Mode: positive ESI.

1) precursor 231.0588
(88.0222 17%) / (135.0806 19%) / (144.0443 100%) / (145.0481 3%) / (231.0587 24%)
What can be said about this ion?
C12H11N2OS+; most likely C12H10N2OS as [M+H]+. No structure assigned. Likely class: Indoles and derivatives. tR 9.4 min.
Ranked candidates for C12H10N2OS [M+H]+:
- 3-(4,5-dihydro-1,3-thiazole-2-carbonyl)-1H-indole, O=C(C1=NCCS1)c1c[nH]c2ccccc12 0.33
- other 0.67
Peak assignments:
- 231.0587 C12H11N2OS+ (precursor)
- 144.0443 C9H6NO+ loss of C3H5NS
- 88.0222 C3H6NS+

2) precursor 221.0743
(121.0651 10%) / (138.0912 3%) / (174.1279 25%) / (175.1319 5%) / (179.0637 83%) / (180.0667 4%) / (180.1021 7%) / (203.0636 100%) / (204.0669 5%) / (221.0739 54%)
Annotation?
C11H13N2OS+; most likely C11H12N2OS as [M+H]+. No structure assigned. tR 9.4 min.
Ranked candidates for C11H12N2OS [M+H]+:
- 1-(3-amino-4,6-dimethyl-2-thieno[2,3-b]pyridinyl)ethanone, CC(=O)c1sc2nc(C)cc(C)c2c1N 0.46
- CC(=O)Nc1sc2c(c1C#N)CCCC2 0.33
- other 0.21
Peak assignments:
- 221.0739 C11H13N2OS+ (precursor)
- 203.0636 C11H11N2S+ loss of H2O
- 179.0637 C9H11N2S+ loss of C2H2O
- 121.0651 C8H9O+

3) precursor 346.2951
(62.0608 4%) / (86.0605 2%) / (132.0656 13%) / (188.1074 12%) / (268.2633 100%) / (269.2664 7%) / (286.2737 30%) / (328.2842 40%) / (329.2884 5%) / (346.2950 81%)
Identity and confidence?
C19H40NO4+; most likely C19H39NO4 as [M+H]+. No structure assigned. tR 9.4 min.
Peak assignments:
- 346.2950 C19H40NO4+ (precursor)
- 328.2842 C19H38NO3+ loss of H2O
- 286.2737 C17H36NO2+ loss of C2H4O2
- 268.2633 C17H34NO+ loss of C2H6O3
- 132.0656 C5H10NO3+
- 62.0608 C2H8NO+

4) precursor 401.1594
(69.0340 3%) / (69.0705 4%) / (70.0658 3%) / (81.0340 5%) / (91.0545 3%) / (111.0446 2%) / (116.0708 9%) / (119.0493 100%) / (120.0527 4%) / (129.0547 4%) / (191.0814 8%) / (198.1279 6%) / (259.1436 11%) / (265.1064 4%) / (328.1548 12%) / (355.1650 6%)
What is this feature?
C22H25O7+; most likely C22H24O7 as [M+H]+. No structure assigned. Likely class: Benzene and substituted derivatives. tR 9.4 min.
Peak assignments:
- 265.1064 C14H17O5+
- 119.0493 C8H7O+
- 81.0340 C5H5O+

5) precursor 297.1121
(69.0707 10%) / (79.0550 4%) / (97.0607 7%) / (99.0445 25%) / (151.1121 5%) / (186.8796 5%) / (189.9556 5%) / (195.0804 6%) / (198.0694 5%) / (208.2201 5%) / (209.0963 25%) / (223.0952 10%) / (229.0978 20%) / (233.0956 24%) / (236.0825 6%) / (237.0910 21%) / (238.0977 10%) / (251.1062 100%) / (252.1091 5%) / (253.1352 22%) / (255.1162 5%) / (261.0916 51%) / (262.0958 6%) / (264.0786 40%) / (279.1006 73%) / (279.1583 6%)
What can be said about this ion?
Unknown. tR 9.4 min.

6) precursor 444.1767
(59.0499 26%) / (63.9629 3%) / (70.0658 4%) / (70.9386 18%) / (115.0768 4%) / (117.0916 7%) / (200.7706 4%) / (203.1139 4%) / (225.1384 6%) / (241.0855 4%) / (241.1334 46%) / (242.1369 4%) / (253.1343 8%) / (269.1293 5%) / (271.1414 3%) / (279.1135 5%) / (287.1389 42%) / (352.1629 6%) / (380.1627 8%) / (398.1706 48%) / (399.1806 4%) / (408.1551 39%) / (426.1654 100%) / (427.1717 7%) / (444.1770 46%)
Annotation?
C22H26N3O7+; most likely C22H25N3O7 as [M+H]+. No structure assigned. tR 9.5 min.
Peak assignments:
- 444.1770 C22H26N3O7+ (precursor)
- 426.1654 C22H24N3O6+ loss of H2O
- 408.1551 C22H22N3O5+ loss of 2 H2O
- 398.1706 C21H24N3O5+ loss of CH2O2
- 287.1389 C16H19N2O3+
- 279.1135 C17H15N2O2+
- 269.1293 C16H17N2O2+
- 253.1343 C16H17N2O+
- 241.1334 C15H17N2O+
- 241.0855 C15H13O3+
- 225.1384 C15H17N2+
- 117.0916 C6H13O2+
- 70.0658 C4H8N+
- 59.0499 C3H7O+

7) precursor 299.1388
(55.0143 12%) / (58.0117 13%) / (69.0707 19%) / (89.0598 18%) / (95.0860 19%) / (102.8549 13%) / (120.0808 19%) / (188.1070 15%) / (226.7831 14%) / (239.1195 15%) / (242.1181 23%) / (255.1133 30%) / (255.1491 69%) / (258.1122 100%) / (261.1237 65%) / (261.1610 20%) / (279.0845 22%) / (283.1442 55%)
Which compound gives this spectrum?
Tentative composition C17H19N2O3+. tR 9.5 min.
Peak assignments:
- 261.1237 C14H17N2O3+ loss of C3H2
- 258.1122 C15H16NO3+ loss of C2H3N
- 255.1491 C16H19N2O+ loss of CO2
- 255.1133 C15H15N2O2+ loss of C2H4O
- 242.1181 C15H16NO2+ loss of C2H3NO
- 188.1070 C12H14NO+
- 120.0808 C8H10N+
- 95.0860 C7H11+
- 69.0707 C5H9+

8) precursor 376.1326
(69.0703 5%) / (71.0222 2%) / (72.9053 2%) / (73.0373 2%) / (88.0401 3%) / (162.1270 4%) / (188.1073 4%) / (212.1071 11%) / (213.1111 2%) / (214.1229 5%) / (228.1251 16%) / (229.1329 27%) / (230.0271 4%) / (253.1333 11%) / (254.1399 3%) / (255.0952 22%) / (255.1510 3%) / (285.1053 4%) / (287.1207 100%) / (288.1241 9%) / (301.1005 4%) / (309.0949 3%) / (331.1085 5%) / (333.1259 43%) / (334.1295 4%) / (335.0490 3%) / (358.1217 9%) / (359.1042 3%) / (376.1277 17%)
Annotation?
Tentative composition C18H22N3O4S+. tR 9.5 min.
Ranked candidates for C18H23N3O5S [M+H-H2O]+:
- COc1ccc(S(=O)(=O)N(Cc2cccnc2)C(C(=O)NO)C(C)C)cc1 0.30
- other 0.70
Peak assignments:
- 358.1217 C18H20N3O3S+ loss of H2O
- 333.1259 C17H21N2O3S+ loss of HNCO
- 301.1005 C16H17N2O2S+ loss of C2H5NO2
- 287.1207 C16H19N2OS+ loss of C2H3NO3
- 285.1053 C16H17N2OS+ loss of C2H5NO3
- 255.0952 C15H15N2S+
- 253.1333 C16H17N2O+
- 229.1329 C14H17N2O+
- 228.1251 C14H16N2O+•
- 214.1229 C14H16NO+
- 188.1073 C12H14NO+
- 69.0703 C5H9+

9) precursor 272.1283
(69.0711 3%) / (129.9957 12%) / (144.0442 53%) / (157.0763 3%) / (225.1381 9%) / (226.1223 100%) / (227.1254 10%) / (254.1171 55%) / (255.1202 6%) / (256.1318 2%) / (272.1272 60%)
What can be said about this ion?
C16H18NO3+; most likely C16H17NO3 as [M+H]+. No structure assigned. tR 9.5 min.
Peak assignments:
- 272.1272 C16H18NO3+ (precursor)
- 254.1171 C16H16NO2+ loss of H2O
- 226.1223 C15H16NO+ loss of CH2O2
- 144.0442 C9H6NO+

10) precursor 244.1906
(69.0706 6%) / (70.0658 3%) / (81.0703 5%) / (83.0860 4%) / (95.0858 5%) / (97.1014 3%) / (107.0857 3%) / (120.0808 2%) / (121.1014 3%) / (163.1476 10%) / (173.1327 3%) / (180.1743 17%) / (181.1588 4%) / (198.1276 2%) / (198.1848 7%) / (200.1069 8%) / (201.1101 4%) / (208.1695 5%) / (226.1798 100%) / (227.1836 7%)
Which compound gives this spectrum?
C13H26NO3+; most likely C13H25NO3 as [M+H]+. No structure assigned. Likely class: Fatty Acyls. tR 9.5 min.
Ranked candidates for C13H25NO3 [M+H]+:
- 13-amino-13-oxotridecanoic acid, NC(=O)CCCCCCCCCCCC(=O)O (in silico) 0.21
- other 0.79
Peak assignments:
- 226.1798 C13H24NO2+ loss of H2O
- 208.1695 C13H22NO+ loss of 2 H2O
- 198.1848 C12H24NO+ loss of CH2O2
- 181.1588 C12H21O+ loss of CH5NO2
- 180.1743 C12H22N+ loss of CH2O2 + H2O
- 163.1476 C12H19+ loss of CH7NO3
- 95.0858 C7H11+
- 83.0860 C6H11+
- 81.0703 C6H9+
- 69.0706 C5H9+

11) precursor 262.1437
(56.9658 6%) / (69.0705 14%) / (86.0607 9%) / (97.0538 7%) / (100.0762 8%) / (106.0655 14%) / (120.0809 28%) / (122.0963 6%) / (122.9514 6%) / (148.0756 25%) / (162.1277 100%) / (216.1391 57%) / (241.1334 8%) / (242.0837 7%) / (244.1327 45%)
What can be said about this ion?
C15H20NO3+; most likely C15H19NO3 as [M+H]+. No structure assigned. Likely class: Benzene and substituted derivatives. tR 9.6 min.
Ranked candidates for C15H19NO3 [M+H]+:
- 4-(4-cyclopentylanilino)-4-oxobutanoic acid, O=C(O)CCC(=O)Nc1ccc(C2CCCC2)cc1 0.30
- other 0.70
Peak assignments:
- 244.1327 C15H18NO2+ loss of H2O
- 216.1391 C14H18NO+ loss of CH2O2
- 162.1277 C11H16N+
- 148.0756 C9H10NO+
- 122.0963 C8H12N+
- 120.0809 C8H10N+
- 106.0655 C7H8N+
- 100.0762 C5H10NO+
- 86.0607 C4H8NO+
- 69.0705 C5H9+

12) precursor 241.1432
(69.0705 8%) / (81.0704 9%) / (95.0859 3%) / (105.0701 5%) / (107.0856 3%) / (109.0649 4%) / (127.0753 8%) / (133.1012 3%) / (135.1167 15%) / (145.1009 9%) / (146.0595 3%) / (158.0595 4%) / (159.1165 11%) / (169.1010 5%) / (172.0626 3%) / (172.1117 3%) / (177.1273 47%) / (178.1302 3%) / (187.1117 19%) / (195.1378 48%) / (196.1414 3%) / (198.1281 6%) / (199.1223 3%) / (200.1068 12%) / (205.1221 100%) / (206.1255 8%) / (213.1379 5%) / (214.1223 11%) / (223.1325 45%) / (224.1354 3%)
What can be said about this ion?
C13H21O4+; most likely C13H20O4 as [M+H]+. No structure assigned. tR 9.6 min.
Peak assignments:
- 223.1325 C13H19O3+ loss of H2O
- 205.1221 C13H17O2+ loss of 2 H2O
- 195.1378 C12H19O2+ loss of CH2O2
- 187.1117 C13H15O+ loss of 3 H2O
- 177.1273 C12H17O+ loss of CH2O2 + H2O
- 169.1010 C13H13+ loss of H8O4
- 159.1165 C12H15+ loss of CH6O4
- 145.1009 C11H13+ loss of C2H8O4
- 135.1167 C10H15+
- 127.0753 C7H11O2+
- 105.0701 C8H9+
- 81.0704 C6H9+
- 69.0705 C5H9+

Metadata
Organisms in the study include: Maribacter ulvicola strain DSM 15366, Algoriphagus sp. PR1, Zobellia uliginosa, Labrenzia sp. 011
Sample metadata: extract: SPE with methanol steps (20, 50, 100%); medium: marine broth
Data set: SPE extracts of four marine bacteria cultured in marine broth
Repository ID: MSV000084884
